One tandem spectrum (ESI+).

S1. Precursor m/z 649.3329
m/z 649.3322 100% C32H46N6NaO7+ (precursor); 558.2805 1%; 552.2770 6% C27H39N5NaO6+ loss of C5H7NO; 536.2490 14%; 524.3166 1%; 506.2746 11%; 502.2673 3%; 500.2470 1% C23H35N5NaO6+ loss of C9H11NO; 439.1958 9%; 415.2232 1%; 405.2110 3%; 393.1922 1%; 292.1270 1%; 86.0967 1% C5H12N+
Call: Ion C32H46N6NaO7+, likely [M+Na]+ of C32H46N6O7; structure open. Class: Polypeptides. Estimated probability 0.98. Retention 162 s.

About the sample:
The study covers: Pseudomonas, Bacillus
Mass spectrometer: Q Exactive
This injection: time: 48 hours
Project: Pseud Bac timecourse
